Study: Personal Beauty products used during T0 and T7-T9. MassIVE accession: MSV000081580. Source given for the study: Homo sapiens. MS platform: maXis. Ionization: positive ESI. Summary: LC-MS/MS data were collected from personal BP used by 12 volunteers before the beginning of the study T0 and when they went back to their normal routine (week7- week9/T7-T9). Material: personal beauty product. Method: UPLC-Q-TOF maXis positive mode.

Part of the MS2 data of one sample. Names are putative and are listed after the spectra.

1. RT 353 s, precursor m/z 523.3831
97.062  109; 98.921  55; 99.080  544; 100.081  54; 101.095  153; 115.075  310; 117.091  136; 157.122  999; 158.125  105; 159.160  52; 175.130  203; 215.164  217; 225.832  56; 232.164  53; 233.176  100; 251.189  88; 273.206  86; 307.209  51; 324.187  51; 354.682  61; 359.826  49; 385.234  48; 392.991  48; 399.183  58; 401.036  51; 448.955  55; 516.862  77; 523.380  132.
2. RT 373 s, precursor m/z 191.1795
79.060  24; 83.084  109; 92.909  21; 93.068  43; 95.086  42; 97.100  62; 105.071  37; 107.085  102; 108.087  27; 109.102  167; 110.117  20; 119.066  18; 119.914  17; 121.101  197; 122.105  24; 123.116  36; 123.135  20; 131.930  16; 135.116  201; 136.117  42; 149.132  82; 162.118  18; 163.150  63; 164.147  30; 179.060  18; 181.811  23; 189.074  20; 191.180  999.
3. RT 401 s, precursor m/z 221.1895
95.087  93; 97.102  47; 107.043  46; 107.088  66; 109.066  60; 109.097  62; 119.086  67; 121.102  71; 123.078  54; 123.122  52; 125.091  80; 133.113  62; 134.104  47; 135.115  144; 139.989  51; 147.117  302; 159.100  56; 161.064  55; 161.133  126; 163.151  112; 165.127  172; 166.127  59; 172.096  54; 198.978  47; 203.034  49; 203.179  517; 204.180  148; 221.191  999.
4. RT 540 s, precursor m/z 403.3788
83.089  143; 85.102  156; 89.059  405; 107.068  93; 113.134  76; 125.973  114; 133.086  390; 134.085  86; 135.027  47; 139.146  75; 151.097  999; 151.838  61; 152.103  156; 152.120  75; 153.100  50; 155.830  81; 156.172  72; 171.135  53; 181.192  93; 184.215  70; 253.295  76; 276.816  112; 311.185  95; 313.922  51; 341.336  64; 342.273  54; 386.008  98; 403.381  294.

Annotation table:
1 (523.3831): Ion C27H55O9+, likely [M+H]+ of C27H54O9; structure open.
Ranked candidates for C27H54O9 [M+H]+: C=CCOCC(C)OCC(C)OCC(C)OCC(C)OCC(C)OCC(C)OCC(C)OCC(C)O (in silico), p=0.14; C=CCOC(C)COC(C)COC(C)COC(C)COC(C)COC(C)COC(C)COC(C)CO (in silico), p=0.04; something else, p=0.82
Peak formulas, by exact mass: 99.080 C6H11O+; 101.095 C6H13O+; 115.075 C6H11O2+; 117.091 C6H13O2+; 157.122 C9H17O2+; 215.164 C12H23O3+; 233.176 C12H25O4+; 273.206 C15H29O4+; 307.209 C15H31O6+; 523.380 precursor
2 (191.1795): Ion formula C14H23+; adduct and structure open.
Peak formulas, by exact mass: 95.086 C7H11+ loss of C7H12; 97.100 C7H13+ loss of C7H10; 107.085 C8H11+ loss of C6H12; 109.102 C8H13+ loss of C6H10; 121.101 C9H13+ loss of C5H10; 123.116 C9H15+ loss of C5H8; 135.116 C10H15+ loss of C4H8; 149.132 C11H17+ loss of C3H6; 191.180 precursor
3 (221.1895): Ion formula C15H25O+; adduct and structure open.
Peak formulas, by exact mass: 95.087 C7H11+ loss of C8H14O; 97.102 C7H13+ loss of C8H12O; 119.086 C9H11+ loss of C6H14O; 121.102 C9H13+ loss of C6H12O; 147.117 C11H15+ loss of C4H10O; 161.133 C12H17+ loss of C3H8O; 165.127 C11H17O+ loss of C4H8; 203.179 C15H23+ loss of H2O; 221.191 precursor
4 (403.3788): Ion C24H51O4+, likely [M+H]+ of C24H50O4; structure open.
Ranked candidates for C24H50O4 [M+H]+: 2-[2-(2-octadecoxyethoxy)ethoxy]ethanol, CCCCCCCCCCCCCCCCCCOCCOCCOCCO, p=0.38; something else, p=0.62
Peak formulas, by exact mass: 85.102 C6H13+; 113.134 C8H17+; 151.097 C6H15O4+; 403.381 precursor
